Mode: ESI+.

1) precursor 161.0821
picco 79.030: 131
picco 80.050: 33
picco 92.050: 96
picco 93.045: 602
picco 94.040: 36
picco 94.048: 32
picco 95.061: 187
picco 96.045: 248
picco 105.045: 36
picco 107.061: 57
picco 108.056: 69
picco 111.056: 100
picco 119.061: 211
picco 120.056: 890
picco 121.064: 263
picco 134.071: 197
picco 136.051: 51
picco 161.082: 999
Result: Ion formula C8H9N4+; adduct and structure open. Retention time: 0.0 min.
Annotated peaks: 161.082 C8H9N4+ precursor; 134.071 C7H8N3+ loss of HCN; 121.064 C6H7N3+•; 120.056 C6H6N3+ loss of C2H3N; 119.061 C7H7N2+ loss of CH2N2; 108.056 C5H6N3+ loss of C3H3N; 107.061 C6H7N2+ loss of C2H2N2; 105.045 C6H5N2+ loss of C2H4N2; 95.061 C5H7N2+ loss of C3H2N2; 94.040 C4H4N3+ loss of C4H5N; 93.045 C5H5N2+ loss of C3H4N2; 92.050 C6H6N+ loss of C2H3N3; 79.030 C4H3N2+ loss of C4H6N2

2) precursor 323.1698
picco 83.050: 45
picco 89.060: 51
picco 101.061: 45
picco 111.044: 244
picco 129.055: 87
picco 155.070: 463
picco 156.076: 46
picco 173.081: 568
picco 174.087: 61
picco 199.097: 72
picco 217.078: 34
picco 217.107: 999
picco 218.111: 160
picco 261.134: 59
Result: Ion formula C14H27O8+; adduct and structure open. Likely class: Fatty Acyls. Retention time: 0.1 min.
Annotated peaks: 261.134 C12H21O6+ loss of C2H6O2; 217.107 C10H17O5+; 129.055 C6H9O3+; 111.044 C6H7O2+; 89.060 C4H9O2+; 83.050 C5H7O+

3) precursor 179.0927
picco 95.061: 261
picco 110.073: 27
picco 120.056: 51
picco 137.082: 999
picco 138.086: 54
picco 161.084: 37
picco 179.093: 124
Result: Ion formula C8H11N4O+; adduct and structure open. Retention time: 0.1 min.
Annotated peaks: 179.093 C8H11N4O+ precursor; 137.082 C6H9N4+ loss of C2H2O; 120.056 C6H6N3+ loss of C2H5NO; 95.061 C5H7N2+ loss of C3H4N2O

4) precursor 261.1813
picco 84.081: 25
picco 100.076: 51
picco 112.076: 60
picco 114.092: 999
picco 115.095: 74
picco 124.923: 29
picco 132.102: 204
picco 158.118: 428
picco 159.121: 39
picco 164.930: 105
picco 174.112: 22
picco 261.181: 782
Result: Best ion formula, uncertain: C12H25N2O4+. Retention time: 0.3 min.
Annotated peaks: 261.181 C12H25N2O4+ precursor; 158.118 C8H16NO2+; 132.102 C6H14NO2+; 114.092 C6H12NO+; 112.076 C6H10NO+; 100.076 C5H10NO+

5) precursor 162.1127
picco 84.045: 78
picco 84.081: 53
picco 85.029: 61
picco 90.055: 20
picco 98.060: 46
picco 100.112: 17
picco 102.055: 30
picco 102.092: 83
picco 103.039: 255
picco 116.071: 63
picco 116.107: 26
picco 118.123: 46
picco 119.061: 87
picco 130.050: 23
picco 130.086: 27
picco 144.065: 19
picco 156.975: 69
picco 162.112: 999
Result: Ion formula C7H16NO3+; adduct and structure open. Retention time: 0.3 min.
Annotated peaks: 162.112 C7H16NO3+ precursor; 130.086 C6H12NO2+ loss of CH4O; 118.123 C6H16NO+ loss of CO2; 116.107 C6H14NO+ loss of CH2O2; 116.071 C5H10NO2+ loss of C2H6O; 103.039 C4H7O3+ loss of C3H9N; 102.092 C5H12NO+ loss of C2H4O2; 102.055 C4H8NO2+ loss of C3H8O; 100.112 C6H14N+ loss of CH2O3; 98.060 C5H8NO+ loss of C2H8O2; 90.055 C3H8NO2+ loss of C4H8O; 85.029 C4H5O2+ loss of C3H11NO; 84.081 C5H10N+ loss of C2H6O3; 84.045 C4H6NO+ loss of C3H10O2

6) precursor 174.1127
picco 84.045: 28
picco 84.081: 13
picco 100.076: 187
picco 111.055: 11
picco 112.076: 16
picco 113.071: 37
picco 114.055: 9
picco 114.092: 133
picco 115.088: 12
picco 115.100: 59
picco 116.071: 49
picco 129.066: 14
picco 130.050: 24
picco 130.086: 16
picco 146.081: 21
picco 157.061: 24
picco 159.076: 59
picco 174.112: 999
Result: Ion formula C8H16NO3+; adduct and structure open. Retention time: 0.4 min.
Annotated peaks: 174.112 C8H16NO3+ precursor; 146.081 C6H12NO3+ loss of C2H4; 130.086 C6H12NO2+ loss of C2H4O; 130.050 C5H8NO3+ loss of C3H8; 116.071 C5H10NO2+ loss of C3H6O; 114.092 C6H12NO+ loss of C2H4O2; 114.055 C5H8NO2+ loss of C3H8O; 112.076 C6H10NO+ loss of C2H6O2; 100.076 C5H10NO+ loss of C3H6O2; 84.081 C5H10N+ loss of C3H6O3; 84.045 C4H6NO+ loss of C4H10O2
Candidates for C8H15NO3 [M+H]+, with the chance of each: CC(=O)CC(C)NC(C)C(=O)O: 0.12; none of these: 0.88

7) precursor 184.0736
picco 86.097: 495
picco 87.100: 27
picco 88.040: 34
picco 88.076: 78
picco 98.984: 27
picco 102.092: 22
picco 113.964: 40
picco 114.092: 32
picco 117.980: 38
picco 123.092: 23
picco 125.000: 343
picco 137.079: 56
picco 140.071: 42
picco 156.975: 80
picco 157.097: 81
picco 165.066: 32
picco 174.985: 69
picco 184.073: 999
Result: Ion formula C5H15NO4P+; adduct and structure open. Likely class: Organic phosphoric acids and derivatives. Retention time: 0.4 min.
Annotated peaks: 184.073 C5H15NO4P+ precursor; 125.000 C2H6O4P+ loss of C3H9N; 102.092 C5H12NO+ loss of H3O3P; 98.984 H4O4P+ loss of C5H11N; 88.076 C4H10NO+ loss of CH5O3P; 86.097 C5H12N+ loss of H3PO4

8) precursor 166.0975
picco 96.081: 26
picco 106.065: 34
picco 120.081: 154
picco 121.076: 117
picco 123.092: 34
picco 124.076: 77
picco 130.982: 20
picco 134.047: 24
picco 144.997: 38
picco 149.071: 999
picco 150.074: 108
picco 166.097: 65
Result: C8H12N3O+; most likely C8H11N3O as [M+H]+. No structure assigned. Retention time: 0.5 min.
Annotated peaks: 166.097 C8H12N3O+ precursor; 149.071 C8H9N2O+ loss of NH3; 124.076 C7H10NO+ loss of CH2N2; 121.076 C7H9N2+ loss of CH3NO
Candidates for C8H11N3O [M+H]+, with the chance of each: (3-amino-4-methylphenyl)urea, Cc1ccc(NC(N)=O)cc1N: 0.25; (5-amino-2-methylphenyl)urea, Cc1ccc(N)cc1NC(N)=O: 0.11; (3-amino-2-methylphenyl)urea, Cc1c(N)cccc1NC(N)=O: 0.03; none of these: 0.61

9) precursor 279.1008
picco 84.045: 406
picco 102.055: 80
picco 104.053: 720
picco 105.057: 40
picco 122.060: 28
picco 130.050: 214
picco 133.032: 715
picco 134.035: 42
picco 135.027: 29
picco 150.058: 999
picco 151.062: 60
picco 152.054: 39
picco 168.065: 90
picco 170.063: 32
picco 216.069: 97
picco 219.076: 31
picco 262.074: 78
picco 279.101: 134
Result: [M+H]+, C10H18N2O5S, CSCCC(N=C(O)CCC(N)C(=O)O)C(=O)O, gamma-Glutamylmethionine [level 2]. Compound class: Organic acids and derivatives > Carboxylic acids and derivatives. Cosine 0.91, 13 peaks. Retention time: 0.5 min.
Annotated peaks: 279.101 C10H19N2O5S+ precursor; 262.074 C10H16NO5S+ loss of NH3; 216.069 C9H14NO3S+ loss of CH5NO2; 170.063 C8H12NOS+; 168.065 C8H10NO3+; 150.058 C5H12NO2S+; 133.032 C5H9O2S+ from *C(CCSC)C(=O)O; 130.050 C5H8NO3+; 122.060 C7H8NO+; 104.053 C4H10NS+; 102.055 C4H8NO2+ from *CCC(N)C(=O)O; 84.045 C4H6NO+

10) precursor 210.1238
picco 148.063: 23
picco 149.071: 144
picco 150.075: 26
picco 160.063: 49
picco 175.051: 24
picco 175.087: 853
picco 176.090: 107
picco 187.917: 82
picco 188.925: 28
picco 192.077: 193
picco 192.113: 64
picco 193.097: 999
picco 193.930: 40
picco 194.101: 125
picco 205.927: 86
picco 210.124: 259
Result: C10H16N3O2+; most likely C10H15N3O2 as [M+H]+. No structure assigned. Likely class: Benzene and substituted derivatives. Retention time: 0.6 min.
Annotated peaks: 210.124 C10H16N3O2+ precursor; 193.097 C10H13N2O2+ loss of NH3; 192.113 C10H14N3O+ loss of H2O; 175.087 C10H11N2O+ loss of H2O + NH3; 149.071 C8H9N2O+ loss of C2H7NO

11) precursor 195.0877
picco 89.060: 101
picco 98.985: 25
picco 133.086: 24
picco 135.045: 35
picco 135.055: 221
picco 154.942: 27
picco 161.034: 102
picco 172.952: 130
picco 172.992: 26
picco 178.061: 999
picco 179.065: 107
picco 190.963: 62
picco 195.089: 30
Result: Ion formula C8H11N4O2+; adduct and structure open. Retention time: 0.6 min.
Annotated peaks: 195.089 C8H11N4O2+ precursor; 178.061 C8H8N3O2+ loss of NH3; 135.055 C7H7N2O+ loss of CH4N2O
Candidates for C8H10N4O2 [M+H]+, with the chance of each: [3-(carbamoylamino)phenyl]urea, NC(=O)Nc1cccc(NC(N)=O)c1: 0.38; 3-(2-carbamoylhydrazinyl)benzamide, NC(=O)NNc1cccc(C(N)=O)c1: 0.04; none of these: 0.58

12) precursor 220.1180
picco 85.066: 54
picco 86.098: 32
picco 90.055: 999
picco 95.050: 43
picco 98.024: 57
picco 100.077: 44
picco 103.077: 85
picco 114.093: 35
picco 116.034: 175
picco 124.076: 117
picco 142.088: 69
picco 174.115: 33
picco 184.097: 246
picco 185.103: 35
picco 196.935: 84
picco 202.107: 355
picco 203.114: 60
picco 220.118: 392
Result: C9H17NO5, seen as [M+H]+. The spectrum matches pantothenic acid, CC(C)(CO)C(O)C(=O)NCCC(=O)O (MSI level 2). Stereochemistry is not determined. (Organooxygen compounds). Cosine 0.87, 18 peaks. Retention time: 0.7 min.
Annotated peaks: 220.118 C9H18NO5+ precursor; 202.107 C9H16NO4+ loss of H2O; 184.097 C9H14NO3+ loss of 2 H2O; 124.076 C7H10NO+ loss of C2H8O4; 116.034 C4H6NO3+ from *C(=O)NCCC(=O)O; 98.024 C4H4NO2+; 90.055 C3H8NO2+

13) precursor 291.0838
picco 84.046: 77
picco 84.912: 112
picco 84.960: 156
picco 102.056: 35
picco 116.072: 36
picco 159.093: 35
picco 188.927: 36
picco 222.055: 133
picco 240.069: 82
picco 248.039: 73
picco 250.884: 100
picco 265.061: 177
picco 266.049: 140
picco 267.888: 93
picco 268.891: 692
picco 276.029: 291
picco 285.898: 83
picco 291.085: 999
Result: Not annotated. Retention time: 0.8 min.

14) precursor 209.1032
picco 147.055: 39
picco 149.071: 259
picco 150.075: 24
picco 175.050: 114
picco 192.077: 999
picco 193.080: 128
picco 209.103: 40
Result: Ion formula C9H13N4O2+; adduct and structure open. Retention time: 0.8 min.
Annotated peaks: 209.103 C9H13N4O2+ precursor; 192.077 C9H10N3O2+ loss of NH3; 149.071 C8H9N2O+ loss of CH4N2O

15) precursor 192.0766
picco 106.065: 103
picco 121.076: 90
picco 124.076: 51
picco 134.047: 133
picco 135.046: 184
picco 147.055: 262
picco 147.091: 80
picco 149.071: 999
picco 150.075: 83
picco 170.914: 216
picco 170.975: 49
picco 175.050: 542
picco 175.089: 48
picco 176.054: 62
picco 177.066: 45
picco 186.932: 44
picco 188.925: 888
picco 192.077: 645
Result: C9H10N3O2+; most likely C9H9N3O2 as [M+H]+. No structure assigned. Retention time: 0.9 min.
Annotated peaks: 192.077 C9H10N3O2+ precursor; 175.050 C9H7N2O2+ loss of NH3; 149.071 C8H9N2O+ loss of HNCO; 147.055 C8H7N2O+ loss of CH3NO; 134.047 C7H6N2O+•; 124.076 C7H10NO+ loss of C2N2O; 121.076 C7H9N2+ loss of C2HNO2; 106.065 C7H8N+ loss of C2H2N2O2

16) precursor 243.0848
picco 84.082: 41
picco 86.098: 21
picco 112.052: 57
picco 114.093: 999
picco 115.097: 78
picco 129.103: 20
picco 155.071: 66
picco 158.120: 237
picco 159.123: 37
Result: Unknown. Retention time: 1.0 min.

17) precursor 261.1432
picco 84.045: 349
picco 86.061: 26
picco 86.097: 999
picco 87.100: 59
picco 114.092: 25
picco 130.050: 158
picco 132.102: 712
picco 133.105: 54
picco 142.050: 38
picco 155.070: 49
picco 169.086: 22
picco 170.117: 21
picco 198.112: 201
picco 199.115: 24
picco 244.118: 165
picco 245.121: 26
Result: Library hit: gamma-Glutamylleucine; C11H20N2O5; [M+H]+; C(CC(C)C)(N=C(O)CCC(N)C(=O)O)C(=O)O. Stereochemistry is not determined. Compound class: Carboxylic acids and derivatives. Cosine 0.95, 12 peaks. Retention time: 1.0 min.
Annotated peaks: 244.118 C11H18NO5+ loss of NH3; 198.112 C10H16NO3+ loss of CH5NO2; 170.117 C9H16NO2+ loss of C2H5NO3; 169.086 C9H13O3+ loss of C2H8N2O2; 142.050 C6H8NO3+; 132.102 C6H14NO2+; 130.050 C5H8NO3+; 86.097 C5H12N+; 86.061 C4H8NO+; 84.045 C4H6NO+

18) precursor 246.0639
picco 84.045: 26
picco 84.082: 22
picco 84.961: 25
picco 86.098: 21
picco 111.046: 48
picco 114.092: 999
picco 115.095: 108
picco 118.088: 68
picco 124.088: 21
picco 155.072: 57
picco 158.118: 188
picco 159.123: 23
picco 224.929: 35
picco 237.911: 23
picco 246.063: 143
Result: No confident match or formula. Retention time: 1.1 min.

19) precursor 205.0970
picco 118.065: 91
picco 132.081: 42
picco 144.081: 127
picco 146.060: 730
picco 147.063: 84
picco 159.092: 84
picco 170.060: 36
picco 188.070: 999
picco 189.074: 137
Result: Neutral formula C11H12N2O2 ([M+H]+); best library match Tryptophan, SMILES c1cccc2[nH]cc(CC(N)C(=O)O)c12. Alternative with the same formula: O=C(O)CNCc1c[nH]c2ccccc12. Class: Indoles and derivatives. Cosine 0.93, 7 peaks. Retention time: 1.1 min.
Annotated peaks: 188.070 C11H10NO2+ loss of NH3; 159.092 C10H11N2+ loss of CH2O2; 146.060 C9H8NO+ loss of C2H5NO; 144.081 C10H10N+ loss of CH3NO2; 132.081 C9H10N+ loss of C2H3NO2; 118.065 C8H8N+ loss of C3H5NO2

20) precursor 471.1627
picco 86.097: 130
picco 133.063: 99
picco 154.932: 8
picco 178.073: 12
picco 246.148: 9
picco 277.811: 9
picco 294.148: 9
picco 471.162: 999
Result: Not annotated. Retention time: 1.3 min.

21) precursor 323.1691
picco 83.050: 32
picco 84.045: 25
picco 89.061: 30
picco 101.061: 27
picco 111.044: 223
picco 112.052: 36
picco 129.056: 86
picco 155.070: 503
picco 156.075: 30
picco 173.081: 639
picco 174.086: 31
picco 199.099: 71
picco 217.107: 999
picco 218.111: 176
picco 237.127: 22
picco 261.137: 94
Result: Ion formula C14H27O8+; adduct and structure open. Likely class: Fatty Acyls. Retention time: 1.3 min.
Annotated peaks: 217.107 C10H17O5+; 111.044 C6H7O2+

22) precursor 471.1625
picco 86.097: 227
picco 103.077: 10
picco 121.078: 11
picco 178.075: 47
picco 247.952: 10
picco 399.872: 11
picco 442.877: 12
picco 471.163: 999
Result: Not annotated. Retention time: 1.4 min.

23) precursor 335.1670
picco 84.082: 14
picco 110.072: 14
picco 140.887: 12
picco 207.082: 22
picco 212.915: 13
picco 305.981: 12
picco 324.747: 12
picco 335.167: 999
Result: Unknown. Retention time: 1.4 min.

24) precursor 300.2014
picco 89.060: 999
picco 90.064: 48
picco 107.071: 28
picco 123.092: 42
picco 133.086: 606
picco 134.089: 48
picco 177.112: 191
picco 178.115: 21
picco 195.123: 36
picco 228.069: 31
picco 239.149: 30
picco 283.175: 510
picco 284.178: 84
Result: C12H26O7, seen as [M+NH4]+; assigned to Hexaethylene glycol, OCCOCCOCCOCCOCCOCCO. Likely class: Organooxygen compounds. Retention time: 1.6 min.
Annotated peaks: 283.175 C12H27O7+ loss of NH3; 89.060 C4H9O2+ from *CCOCCO
Candidates for C12H26O7 [M+NH4]+, with the chance of each: Hexaethylene glycol, OCCOCCOCCOCCOCCOCCO: 0.93; none of these: 0.07

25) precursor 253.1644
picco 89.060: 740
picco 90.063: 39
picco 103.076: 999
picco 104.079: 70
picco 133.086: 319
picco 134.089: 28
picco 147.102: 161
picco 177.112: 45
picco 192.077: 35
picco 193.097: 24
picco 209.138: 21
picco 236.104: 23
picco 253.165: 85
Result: Ion formula C11H25O6+; adduct and structure open. Likely class: Organooxygen compounds. Retention time: 1.8 min.
Annotated peaks: 253.165 C11H25O6+ precursor; 177.112 C8H17O4+ loss of C3H8O2; 147.102 C7H15O3+; 103.076 C5H11O2+; 89.060 C4H9O2+

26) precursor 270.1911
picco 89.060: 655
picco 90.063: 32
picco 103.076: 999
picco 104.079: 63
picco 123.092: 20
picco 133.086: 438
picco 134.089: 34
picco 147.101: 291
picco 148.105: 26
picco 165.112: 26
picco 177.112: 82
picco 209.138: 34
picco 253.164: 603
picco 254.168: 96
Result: C11H24O6, seen as [M+NH4]+; assigned to 2,5,8,11,14-Pentaoxahexadecan-16-ol, COCCOCCOCCOCCOCCO. Likely class: Organooxygen compounds. Retention time: 1.8 min.
Annotated peaks: 253.164 C11H25O6+ loss of NH3; 177.112 C8H17O4+ loss of C3H11NO2; 147.101 C7H15O3+ from *CCOCCOCCOC; 103.076 C5H11O2+ from *CCOCCOC; 89.060 C4H9O2+
Candidates for C11H24O6 [M+NH4]+, with the chance of each: 2,5,8,11,14-Pentaoxahexadecan-16-ol, COCCOCCOCCOCCOCCO: 0.95; none of these: 0.05

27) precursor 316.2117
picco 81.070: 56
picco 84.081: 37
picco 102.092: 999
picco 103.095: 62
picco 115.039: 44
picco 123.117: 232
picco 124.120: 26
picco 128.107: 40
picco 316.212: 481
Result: C16H30NO5+; most likely C16H29NO5 as [M+H]+. No structure assigned. Likely class: Fatty Acyls. Retention time: 1.8 min.
Annotated peaks: 316.212 C16H30NO5+ precursor; 123.117 C9H15+; 115.039 C5H7O3+; 102.092 C5H12NO+; 81.070 C6H9+
Candidates for C16H29NO5 [M+H]+, with the chance of each: COC(=O)CCC(=O)OCCN1C(C)(C)CC(O)CC1(C)C: 0.11; CC1(C)CC(OC(=O)CCCC(=O)O)CC(C)(C)N1CCO (in silico): 0.03; COC(=O)CCC(=O)OC1CC(C)(C)N(CCO)C(C)(C)C1 (in silico): 0.03; none of these: 0.83

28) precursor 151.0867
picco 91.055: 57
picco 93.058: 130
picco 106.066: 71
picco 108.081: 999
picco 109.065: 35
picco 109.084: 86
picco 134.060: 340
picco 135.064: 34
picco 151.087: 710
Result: Ion formula C8H11N2O+; adduct and structure open. Likely class: Benzene and substituted derivatives. Retention time: 1.8 min.
Annotated peaks: 151.087 C8H11N2O+ precursor; 134.060 C8H8NO+ loss of NH3; 108.081 C7H10N+ loss of HNCO; 106.066 C7H8N+ loss of CH3NO; 93.058 C6H7N+•; 91.055 C7H7+ loss of CH4N2O

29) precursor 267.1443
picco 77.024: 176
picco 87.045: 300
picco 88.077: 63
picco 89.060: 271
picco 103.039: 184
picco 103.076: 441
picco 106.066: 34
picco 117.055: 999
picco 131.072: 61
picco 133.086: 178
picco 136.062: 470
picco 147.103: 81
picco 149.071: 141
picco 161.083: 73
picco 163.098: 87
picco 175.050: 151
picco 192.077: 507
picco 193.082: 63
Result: Ion formula C11H23O7+; adduct and structure open. This ion alone may not settle the call. Retention time: 1.9 min.
Annotated peaks: 117.055 C5H9O3+; 103.076 C5H11O2+; 103.039 C4H7O3+; 89.060 C4H9O2+; 87.045 C4H7O2+; 77.024 C2H5O3+

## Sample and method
Species: Homo sapiens
Mass spectrometer: Q Exactive
Preparation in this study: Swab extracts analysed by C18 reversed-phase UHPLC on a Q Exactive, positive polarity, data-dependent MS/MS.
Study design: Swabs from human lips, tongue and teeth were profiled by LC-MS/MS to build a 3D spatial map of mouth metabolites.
Material: mouth swab
Method: C18 RP-UHPLC, Q Exactive, positive mode
Dataset: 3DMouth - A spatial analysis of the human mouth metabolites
